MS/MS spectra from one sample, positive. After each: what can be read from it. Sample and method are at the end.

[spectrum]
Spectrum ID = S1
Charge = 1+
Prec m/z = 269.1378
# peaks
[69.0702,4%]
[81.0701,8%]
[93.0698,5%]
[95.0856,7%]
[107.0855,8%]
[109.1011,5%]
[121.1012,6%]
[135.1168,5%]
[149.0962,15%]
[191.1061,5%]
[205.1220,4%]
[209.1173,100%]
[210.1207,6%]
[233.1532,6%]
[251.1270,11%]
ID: The ion is C14H21O5+. RT 4.4 min.
Peak formulas, by exact mass: 251.1270: C14H19O4+ loss of H2O; 209.1173: C12H17O3+ loss of C2H4O2; 205.1220: C13H17O2+ loss of CH2O2 + H2O; 191.1061: C12H15O2+ loss of C2H6O3; 149.0962: C10H13O+; 135.1168: C10H15+; 121.1012: C9H13+; 109.1011: C8H13+; 107.0855: C8H11+; 95.0856: C7H11+; 93.0698: C7H9+; 81.0701: C6H9+; 69.0702: C5H9+

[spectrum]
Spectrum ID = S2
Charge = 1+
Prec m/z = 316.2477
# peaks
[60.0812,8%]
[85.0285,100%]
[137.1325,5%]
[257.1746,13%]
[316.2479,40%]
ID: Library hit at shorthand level: CAR 10:0 | C17H33NO4 | [M+H]+. RT 4.4 min.
Peak formulas, by exact mass: 316.2479: C17H34NO4+ (precursor); 257.1746: C14H25O4+ loss of C3H9N; 85.0285: C4H5O2+; 60.0812: C3H10N+

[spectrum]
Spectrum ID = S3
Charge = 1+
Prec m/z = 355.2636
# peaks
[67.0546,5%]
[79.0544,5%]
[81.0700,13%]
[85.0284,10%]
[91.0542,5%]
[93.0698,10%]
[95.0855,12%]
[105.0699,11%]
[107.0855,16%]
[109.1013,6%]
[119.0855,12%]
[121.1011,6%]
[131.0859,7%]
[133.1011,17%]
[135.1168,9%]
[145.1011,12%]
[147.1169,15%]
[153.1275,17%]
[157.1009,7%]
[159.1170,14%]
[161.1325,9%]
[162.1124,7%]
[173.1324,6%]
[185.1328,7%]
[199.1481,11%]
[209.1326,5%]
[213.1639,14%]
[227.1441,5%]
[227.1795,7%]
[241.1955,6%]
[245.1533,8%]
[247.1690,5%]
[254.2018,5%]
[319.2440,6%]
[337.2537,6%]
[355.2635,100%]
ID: The ion is C24H35O2+. RT 4.4 min.
Peak formulas, by exact mass: 355.2635: C24H35O2+ (precursor); 337.2537: C24H33O+ loss of H2O; 254.2018: C19H26+•; 247.1690: C16H23O2+; 245.1533: C16H21O2+; 241.1955: C18H25+; 227.1795: C17H23+; 227.1441: C16H19O+; 213.1639: C16H21+; 209.1326: C16H17+; 199.1481: C15H19+; 185.1328: C14H17+; 173.1324: C13H17+; 161.1325: C12H17+; 159.1170: C12H15+; 157.1009: C12H13+; 153.1275: C10H17O+; 147.1169: C11H15+; 145.1011: C11H13+; 135.1168: C10H15+; 133.1011: C10H13+; 131.0859: C10H11+; 121.1011: C9H13+; 119.0855: C9H11+; 109.1013: C8H13+; 107.0855: C8H11+; 105.0699: C8H9+; 95.0855: C7H11+; 93.0698: C7H9+; 91.0542: C7H7+; 85.0284: C4H5O2+; 81.0700: C6H9+; 79.0544: C6H7+; 67.0546: C5H7+

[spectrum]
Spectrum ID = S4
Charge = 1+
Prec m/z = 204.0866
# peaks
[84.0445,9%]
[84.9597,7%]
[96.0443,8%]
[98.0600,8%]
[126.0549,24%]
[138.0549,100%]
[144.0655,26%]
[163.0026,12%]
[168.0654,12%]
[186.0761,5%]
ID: The ion is C8H14NO5+. Likely class: Organooxygen compounds. RT 4.4 min.
Peak formulas, by exact mass: 186.0761: C8H12NO4+ loss of H2O; 168.0654: C8H10NO3+ loss of 2 H2O; 144.0655: C6H10NO3+ loss of C2H4O2; 138.0549: C7H8NO2+ loss of CH6O3; 126.0549: C6H8NO2+ loss of C2H6O3; 98.0600: C5H8NO+; 96.0443: C5H6NO+; 84.0445: C4H6NO+

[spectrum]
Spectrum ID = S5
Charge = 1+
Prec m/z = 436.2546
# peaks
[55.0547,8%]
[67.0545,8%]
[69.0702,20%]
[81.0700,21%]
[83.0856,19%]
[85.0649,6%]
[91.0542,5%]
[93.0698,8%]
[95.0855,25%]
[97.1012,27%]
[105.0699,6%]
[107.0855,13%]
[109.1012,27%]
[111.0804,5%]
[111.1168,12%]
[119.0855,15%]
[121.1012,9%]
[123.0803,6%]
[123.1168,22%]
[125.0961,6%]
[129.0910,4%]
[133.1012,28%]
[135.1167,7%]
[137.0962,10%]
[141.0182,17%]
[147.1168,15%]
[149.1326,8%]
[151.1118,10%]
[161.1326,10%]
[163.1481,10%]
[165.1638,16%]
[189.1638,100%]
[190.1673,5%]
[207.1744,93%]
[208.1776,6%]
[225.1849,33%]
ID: C20H38NO9+; most likely C20H34O9 as [M+NH4]+. No structure assigned. RT 4.4 min.
Peak formulas, by exact mass: 225.1849: C14H25O2+; 207.1744: C14H23O+; 189.1638: C14H21+; 165.1638: C12H21+; 163.1481: C12H19+; 161.1326: C12H17+; 151.1118: C10H15O+; 149.1326: C11H17+; 147.1168: C11H15+; 141.0182: C6H5O4+; 137.0962: C9H13O+; 135.1167: C10H15+; 133.1012: C10H13+; 129.0910: C7H13O2+; 125.0961: C8H13O+; 123.1168: C9H15+; 123.0803: C8H11O+; 121.1012: C9H13+; 119.0855: C9H11+; 111.1168: C8H15+; 111.0804: C7H11O+; 109.1012: C8H13+; 107.0855: C8H11+; 105.0699: C8H9+; 97.1012: C7H13+; 95.0855: C7H11+; 93.0698: C7H9+; 91.0542: C7H7+; 85.0649: C5H9O+; 83.0856: C6H11+; 81.0700: C6H9+; 69.0702: C5H9+; 67.0545: C5H7+; 55.0547: C4H7+

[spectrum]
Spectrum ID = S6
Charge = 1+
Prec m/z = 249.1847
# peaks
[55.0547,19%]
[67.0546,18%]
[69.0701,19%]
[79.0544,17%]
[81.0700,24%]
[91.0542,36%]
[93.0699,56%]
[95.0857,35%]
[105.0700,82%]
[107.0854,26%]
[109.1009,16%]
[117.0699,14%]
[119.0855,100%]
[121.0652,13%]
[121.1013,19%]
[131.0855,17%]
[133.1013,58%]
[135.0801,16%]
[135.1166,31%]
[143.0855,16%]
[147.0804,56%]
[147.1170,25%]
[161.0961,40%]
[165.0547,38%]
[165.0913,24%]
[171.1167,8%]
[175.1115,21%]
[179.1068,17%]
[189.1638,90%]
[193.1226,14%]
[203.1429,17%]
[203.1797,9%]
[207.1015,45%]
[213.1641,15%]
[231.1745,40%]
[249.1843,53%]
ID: The ion is C16H25O2+. RT 4.4 min.
Peak formulas, by exact mass: 249.1843: C16H25O2+ (precursor); 231.1745: C16H23O+ loss of H2O; 213.1641: C16H21+ loss of 2 H2O; 203.1797: C15H23+ loss of CH2O2; 203.1429: C14H19O+ loss of C2H6O; 193.1226: C12H17O2+ loss of C4H8; 189.1638: C14H21+ loss of C2H4O2; 179.1068: C11H15O2+ loss of C5H10; 175.1115: C12H15O+ loss of C4H10O; 171.1167: C13H15+ loss of C3H10O2; 165.0913: C10H13O2+ loss of C6H12; 161.0961: C11H13O+ loss of C5H12O; 147.1170: C11H15+; 147.0804: C10H11O+; 135.1166: C10H15+; 135.0801: C9H11O+; 133.1013: C10H13+; 131.0855: C10H11+; 121.1013: C9H13+; 121.0652: C8H9O+; 119.0855: C9H11+; 117.0699: C9H9+; 109.1009: C8H13+; 107.0854: C8H11+; 105.0700: C8H9+; 95.0857: C7H11+; 93.0699: C7H9+; 91.0542: C7H7+; 81.0700: C6H9+; 79.0544: C6H7+; 69.0701: C5H9+; 67.0546: C5H7+; 55.0547: C4H7+

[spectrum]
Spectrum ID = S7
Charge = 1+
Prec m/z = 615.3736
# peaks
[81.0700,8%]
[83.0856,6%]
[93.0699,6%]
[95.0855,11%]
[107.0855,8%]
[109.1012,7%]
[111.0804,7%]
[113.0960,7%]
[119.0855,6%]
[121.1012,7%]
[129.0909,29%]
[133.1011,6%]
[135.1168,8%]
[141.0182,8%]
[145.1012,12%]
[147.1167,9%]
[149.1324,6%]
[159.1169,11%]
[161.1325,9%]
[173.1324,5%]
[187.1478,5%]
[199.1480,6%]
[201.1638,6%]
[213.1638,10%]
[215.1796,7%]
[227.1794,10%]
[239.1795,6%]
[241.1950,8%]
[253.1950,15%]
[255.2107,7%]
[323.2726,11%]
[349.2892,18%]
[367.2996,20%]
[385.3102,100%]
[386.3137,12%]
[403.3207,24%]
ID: C32H55O11+; most likely C32H54O11 as [M+H]+. No structure assigned. RT 4.4 min.
Peak formulas, by exact mass: 403.3207: C26H43O3+; 385.3102: C26H41O2+; 323.2726: C24H35+; 255.2107: C19H27+; 253.1950: C19H25+; 241.1950: C18H25+; 239.1795: C18H23+; 227.1794: C17H23+; 215.1796: C16H23+; 213.1638: C16H21+; 201.1638: C15H21+; 199.1480: C15H19+; 187.1478: C14H19+; 173.1324: C13H17+; 161.1325: C12H17+; 159.1169: C12H15+; 149.1324: C11H17+; 147.1167: C11H15+; 145.1012: C11H13+; 141.0182: C6H5O4+; 135.1168: C10H15+; 133.1011: C10H13+; 129.0909: C7H13O2+; 121.1012: C9H13+; 119.0855: C9H11+; 113.0960: C7H13O+; 111.0804: C7H11O+; 109.1012: C8H13+; 107.0855: C8H11+; 95.0855: C7H11+; 93.0699: C7H9+; 83.0856: C6H11+; 81.0700: C6H9+

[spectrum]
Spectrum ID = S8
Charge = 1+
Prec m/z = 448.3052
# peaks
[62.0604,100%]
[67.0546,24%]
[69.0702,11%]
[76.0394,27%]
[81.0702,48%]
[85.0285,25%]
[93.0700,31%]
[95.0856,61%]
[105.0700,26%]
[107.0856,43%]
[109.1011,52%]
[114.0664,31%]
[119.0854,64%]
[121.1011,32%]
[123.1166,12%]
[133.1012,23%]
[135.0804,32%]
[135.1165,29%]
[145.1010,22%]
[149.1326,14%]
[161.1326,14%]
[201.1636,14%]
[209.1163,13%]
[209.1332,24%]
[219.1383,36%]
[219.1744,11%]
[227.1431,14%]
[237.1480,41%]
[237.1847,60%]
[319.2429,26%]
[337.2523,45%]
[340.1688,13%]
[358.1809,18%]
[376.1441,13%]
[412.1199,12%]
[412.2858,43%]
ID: The ion is C26H42NO5+. RT 4.4 min.
Peak formulas, by exact mass: 412.2858: C26H38NO3+ loss of 2 H2O; 337.2523: C24H33O+; 319.2429: C24H31+; 237.1847: C15H25O2+; 237.1480: C14H21O3+; 227.1431: C16H19O+; 219.1744: C15H23O+; 219.1383: C14H19O2+; 209.1332: C16H17+; 209.1163: C12H17O3+; 201.1636: C15H21+; 161.1326: C12H17+; 149.1326: C11H17+; 145.1010: C11H13+; 135.1165: C10H15+; 135.0804: C9H11O+; 133.1012: C10H13+; 123.1166: C9H15+; 121.1011: C9H13+; 119.0854: C9H11+; 109.1011: C8H13+; 107.0856: C8H11+; 105.0700: C8H9+; 95.0856: C7H11+; 93.0700: C7H9+; 85.0285: C4H5O2+; 81.0702: C6H9+; 76.0394: C2H6NO2+; 69.0702: C5H9+; 67.0546: C5H7+; 62.0604: C2H8NO+

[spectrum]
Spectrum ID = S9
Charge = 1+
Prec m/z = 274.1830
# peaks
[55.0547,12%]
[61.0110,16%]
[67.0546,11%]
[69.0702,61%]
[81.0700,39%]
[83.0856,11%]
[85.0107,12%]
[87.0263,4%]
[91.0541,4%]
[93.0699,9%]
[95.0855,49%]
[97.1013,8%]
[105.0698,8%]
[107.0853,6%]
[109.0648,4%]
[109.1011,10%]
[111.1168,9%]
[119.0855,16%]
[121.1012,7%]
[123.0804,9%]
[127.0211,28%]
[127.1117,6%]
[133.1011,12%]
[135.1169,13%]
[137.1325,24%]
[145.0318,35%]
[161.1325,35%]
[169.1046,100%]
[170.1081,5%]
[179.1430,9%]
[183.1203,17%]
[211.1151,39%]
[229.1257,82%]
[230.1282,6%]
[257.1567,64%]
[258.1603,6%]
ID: The ion is C14H28NO2S+. RT 4.4 min.
Peak formulas, by exact mass: 257.1567: C14H25O2S+ loss of NH3; 229.1257: C12H21O2S+ loss of C2H7N; 211.1151: C12H19OS+ loss of C2H9NO; 183.1203: C11H19S+ loss of C3H9NO2; 179.1430: C12H19O+ loss of C2H9NOS; 169.1046: C10H17S+; 161.1325: C12H17+; 145.0318: C6H9O2S+; 137.1325: C10H17+; 135.1169: C10H15+; 133.1011: C10H13+; 127.1117: C8H15O+; 127.0211: C6H7OS+; 123.0804: C8H11O+; 121.1012: C9H13+; 119.0855: C9H11+; 111.1168: C8H15+; 109.1011: C8H13+; 109.0648: C7H9O+; 107.0853: C8H11+; 105.0698: C8H9+; 97.1013: C7H13+; 95.0855: C7H11+; 93.0699: C7H9+; 91.0541: C7H7+; 87.0263: C4H7S+; 85.0107: C4H5S+; 83.0856: C6H11+; 81.0700: C6H9+; 69.0702: C5H9+; 67.0546: C5H7+; 61.0110: C2H5S+; 55.0547: C4H7+

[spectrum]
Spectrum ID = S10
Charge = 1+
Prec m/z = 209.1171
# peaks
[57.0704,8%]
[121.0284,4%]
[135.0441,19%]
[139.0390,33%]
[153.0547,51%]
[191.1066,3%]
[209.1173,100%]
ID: The ion is C12H17O3+. RT 4.5 min.
Peak formulas, by exact mass: 209.1173: C12H17O3+ (precursor); 191.1066: C12H15O2+ loss of H2O; 153.0547: C8H9O3+ loss of C4H8; 139.0390: C7H7O3+ loss of C5H10; 135.0441: C8H7O2+ loss of C4H10O; 121.0284: C7H5O2+ loss of C5H12O; 57.0704: C4H9+

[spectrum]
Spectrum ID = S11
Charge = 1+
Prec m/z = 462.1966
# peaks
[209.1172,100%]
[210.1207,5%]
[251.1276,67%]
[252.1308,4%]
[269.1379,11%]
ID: C20H32NO11+; most likely C20H28O11 as [M+NH4]+. No structure assigned. RT 4.5 min.
Peak formulas, by exact mass: 269.1379: C14H21O5+; 251.1276: C14H19O4+; 209.1172: C12H17O3+

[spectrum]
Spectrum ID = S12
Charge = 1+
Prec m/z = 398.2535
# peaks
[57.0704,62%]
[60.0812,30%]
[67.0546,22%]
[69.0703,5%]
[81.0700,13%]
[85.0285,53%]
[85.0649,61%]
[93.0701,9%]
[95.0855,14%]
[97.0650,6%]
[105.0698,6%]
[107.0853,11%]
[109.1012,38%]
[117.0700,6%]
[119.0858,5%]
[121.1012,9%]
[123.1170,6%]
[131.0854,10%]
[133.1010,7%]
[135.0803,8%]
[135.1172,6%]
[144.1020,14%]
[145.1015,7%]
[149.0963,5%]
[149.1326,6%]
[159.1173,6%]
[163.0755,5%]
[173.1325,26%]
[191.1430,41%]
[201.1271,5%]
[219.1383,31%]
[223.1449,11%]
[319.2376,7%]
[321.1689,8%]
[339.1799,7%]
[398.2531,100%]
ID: Level 3: CAR 14:3;O2 | C21H35NO6 | [M+H]+. RT 4.5 min.
Peak formulas, by exact mass: 398.2531: C21H36NO6+ (precursor); 339.1799: C18H27O6+ loss of C3H9N; 321.1689: C18H25O5+ loss of C3H11NO; 219.1383: C14H19O2+; 201.1271: C14H17O+; 191.1430: C13H19O+; 173.1325: C13H17+; 163.0755: C10H11O2+; 159.1173: C12H15+; 149.1326: C11H17+; 149.0963: C10H13O+; 145.1015: C11H13+; 144.1020: C7H14NO2+; 135.1172: C10H15+; 135.0803: C9H11O+; 133.1010: C10H13+; 131.0854: C10H11+; 123.1170: C9H15+; 121.1012: C9H13+; 119.0858: C9H11+; 117.0700: C9H9+; 109.1012: C8H13+; 107.0853: C8H11+; 105.0698: C8H9+; 97.0650: C6H9O+; 95.0855: C7H11+; 93.0701: C7H9+; 85.0649: C5H9O+; 85.0285: C4H5O2+; 81.0700: C6H9+; 69.0703: C5H9+; 67.0546: C5H7+; 60.0812: C3H10N+; 57.0704: C4H9+

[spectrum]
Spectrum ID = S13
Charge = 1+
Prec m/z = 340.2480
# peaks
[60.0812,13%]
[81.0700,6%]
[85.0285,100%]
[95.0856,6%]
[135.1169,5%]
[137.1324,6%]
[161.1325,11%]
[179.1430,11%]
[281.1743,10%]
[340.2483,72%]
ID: Lipid: CAR 12:2 (C19H33NO4, [M+H]+). RT 4.5 min.
Peak formulas, by exact mass: 340.2483: C19H34NO4+ (precursor); 281.1743: C16H25O4+ loss of C3H9N; 179.1430: C12H19O+; 161.1325: C12H17+; 137.1324: C10H17+; 135.1169: C10H15+; 95.0856: C7H11+; 85.0285: C4H5O2+; 81.0700: C6H9+; 60.0812: C3H10N+

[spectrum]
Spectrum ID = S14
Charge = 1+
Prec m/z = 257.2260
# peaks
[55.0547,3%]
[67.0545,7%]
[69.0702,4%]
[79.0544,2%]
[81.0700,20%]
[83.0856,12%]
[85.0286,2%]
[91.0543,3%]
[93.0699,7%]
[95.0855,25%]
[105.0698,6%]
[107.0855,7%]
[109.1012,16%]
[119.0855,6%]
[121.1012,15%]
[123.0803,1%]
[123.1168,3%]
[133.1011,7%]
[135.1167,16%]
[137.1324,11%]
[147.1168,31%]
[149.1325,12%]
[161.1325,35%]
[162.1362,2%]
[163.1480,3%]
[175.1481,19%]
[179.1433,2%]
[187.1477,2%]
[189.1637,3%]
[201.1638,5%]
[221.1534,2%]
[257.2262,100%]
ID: The ion is C19H29+. RT 4.5 min.
Peak formulas, by exact mass: 257.2262: C19H29+ (precursor); 201.1638: C15H21+ loss of C4H8; 189.1637: C14H21+ loss of C5H8; 187.1477: C14H19+ loss of C5H10; 175.1481: C13H19+ loss of C6H10; 163.1480: C12H19+ loss of C7H10; 161.1325: C12H17+ loss of C7H12; 149.1325: C11H17+; 147.1168: C11H15+; 137.1324: C10H17+; 135.1167: C10H15+; 133.1011: C10H13+; 123.1168: C9H15+; 121.1012: C9H13+; 119.0855: C9H11+; 109.1012: C8H13+; 107.0855: C8H11+; 105.0698: C8H9+; 95.0855: C7H11+; 93.0699: C7H9+; 91.0543: C7H7+; 83.0856: C6H11+; 81.0700: C6H9+; 79.0544: C6H7+; 69.0702: C5H9+; 67.0545: C5H7+; 55.0547: C4H7+

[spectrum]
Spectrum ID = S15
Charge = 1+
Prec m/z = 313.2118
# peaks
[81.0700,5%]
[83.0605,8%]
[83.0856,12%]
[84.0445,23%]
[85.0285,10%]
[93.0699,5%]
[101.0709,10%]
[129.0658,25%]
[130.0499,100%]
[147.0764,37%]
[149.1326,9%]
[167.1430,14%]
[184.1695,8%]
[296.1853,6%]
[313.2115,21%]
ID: The ion is C16H29N2O4+. RT 4.5 min.
Peak formulas, by exact mass: 313.2115: C16H29N2O4+ (precursor); 296.1853: C16H26NO4+ loss of NH3; 184.1695: C11H22NO+; 167.1430: C11H19O+; 149.1326: C11H17+; 147.0764: C5H11N2O3+; 130.0499: C5H8NO3+; 129.0658: C5H9N2O2+; 101.0709: C4H9N2O+; 93.0699: C7H9+; 85.0285: C4H5O2+; 84.0445: C4H6NO+; 83.0856: C6H11+; 83.0605: C4H7N2+; 81.0700: C6H9+

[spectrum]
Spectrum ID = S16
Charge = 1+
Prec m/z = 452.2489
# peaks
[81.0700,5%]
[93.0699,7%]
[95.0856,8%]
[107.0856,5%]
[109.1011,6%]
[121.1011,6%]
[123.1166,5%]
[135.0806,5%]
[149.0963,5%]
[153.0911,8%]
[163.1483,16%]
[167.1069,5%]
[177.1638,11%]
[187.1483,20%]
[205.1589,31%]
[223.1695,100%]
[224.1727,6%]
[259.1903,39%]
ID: C20H38NO10+; most likely C20H34O10 as [M+NH4]+. No structure assigned. RT 4.5 min.
Peak formulas, by exact mass: 259.1903: C14H27O4+; 223.1695: C14H23O2+; 205.1589: C14H21O+; 187.1483: C14H19+; 177.1638: C13H21+; 167.1069: C10H15O2+; 163.1483: C12H19+; 153.0911: C9H13O2+; 149.0963: C10H13O+; 135.0806: C9H11O+; 123.1166: C9H15+; 121.1011: C9H13+; 109.1011: C8H13+; 107.0856: C8H11+; 95.0856: C7H11+; 93.0699: C7H9+; 81.0700: C6H9+

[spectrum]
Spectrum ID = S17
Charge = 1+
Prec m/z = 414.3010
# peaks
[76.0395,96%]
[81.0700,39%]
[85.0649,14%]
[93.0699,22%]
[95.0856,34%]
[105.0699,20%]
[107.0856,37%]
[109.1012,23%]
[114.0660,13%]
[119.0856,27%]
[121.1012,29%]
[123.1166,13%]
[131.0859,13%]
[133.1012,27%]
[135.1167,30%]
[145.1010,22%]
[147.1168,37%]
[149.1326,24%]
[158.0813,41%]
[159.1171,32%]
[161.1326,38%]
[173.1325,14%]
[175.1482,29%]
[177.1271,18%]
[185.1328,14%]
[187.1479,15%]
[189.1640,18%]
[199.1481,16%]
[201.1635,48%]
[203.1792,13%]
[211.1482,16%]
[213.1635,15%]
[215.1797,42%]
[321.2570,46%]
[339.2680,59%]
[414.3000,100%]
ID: The ion is C26H40NO3+. RT 4.5 min.
Peak formulas, by exact mass: 414.3000: C26H40NO3+ (precursor); 339.2680: C24H35O+ loss of C2H5NO2; 321.2570: C24H33+ loss of C2H7NO3; 215.1797: C16H23+; 213.1635: C16H21+; 211.1482: C16H19+; 203.1792: C15H23+; 201.1635: C15H21+; 199.1481: C15H19+; 189.1640: C14H21+; 187.1479: C14H19+; 185.1328: C14H17+; 177.1271: C12H17O+; 175.1482: C13H19+; 173.1325: C13H17+; 161.1326: C12H17+; 159.1171: C12H15+; 158.0813: C7H12NO3+; 149.1326: C11H17+; 147.1168: C11H15+; 145.1010: C11H13+; 135.1167: C10H15+; 133.1012: C10H13+; 131.0859: C10H11+; 123.1166: C9H15+; 121.1012: C9H13+; 119.0856: C9H11+; 109.1012: C8H13+; 107.0856: C8H11+; 105.0699: C8H9+; 95.0856: C7H11+; 93.0699: C7H9+; 85.0649: C5H9O+; 81.0700: C6H9+; 76.0395: C2H6NO2+

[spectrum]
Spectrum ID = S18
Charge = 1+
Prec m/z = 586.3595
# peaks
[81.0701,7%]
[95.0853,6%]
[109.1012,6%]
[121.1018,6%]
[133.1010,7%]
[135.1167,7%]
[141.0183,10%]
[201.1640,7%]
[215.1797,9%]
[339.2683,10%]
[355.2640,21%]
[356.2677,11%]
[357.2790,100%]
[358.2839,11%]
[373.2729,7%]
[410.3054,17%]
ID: C30H52NO10+; most likely C30H48O10 as [M+NH4]+. No structure assigned. Likely class: Steroids and steroid derivatives. RT 4.5 min.
Peak formulas, by exact mass: 410.3054: C27H40NO2+; 373.2729: C24H37O3+; 357.2790: C24H37O2+; 215.1797: C16H23+; 201.1640: C15H21+; 141.0183: C6H5O4+; 135.1167: C10H15+; 133.1010: C10H13+; 121.1018: C9H13+; 109.1012: C8H13+; 95.0853: C7H11+; 81.0701: C6H9+
Ranked candidates for C30H48O10 [M+NH4]+: CC(CCC(=O)O)C1CCC2C3C(O)CC4CC(OC5OC(C(=O)O)C(O)C(O)C5O)CCC4(C)C3CCC12C 0.14; chenodeoxycholoyl-24-O-(beta-glucuronate), CC(CCC(=O)OC1OC(C(=O)O)C(O)C(O)C1O)C1CCC2C3C(O)CC4CC(O)CCC4(C)C3CCC12C 0.11; hyodeoxycholate 6-O-(beta-glucuronate), CC(CCC(=O)O)C1CCC2C3CC(OC4OC(C(=O)O)C(O)C(O)C4O)C4CC(O)CCC4(C)C3CCC12C 0.06; deoxycholic acid 3-glucuronide, CC(CCC(=O)O)C1CCC2C3CCC4CC(OC5OC(C(=O)O)C(O)C(O)C5O)CCC4(C)C3CC(O)C12C 0.05; other 0.64

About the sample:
Species: Homo sapiens
Instrument: Q Exactive
Sample metadata: method: C18 RP-UHPLC, positive mode, Q Exactive; material: urine
Title: IIN - Seed Urine Data
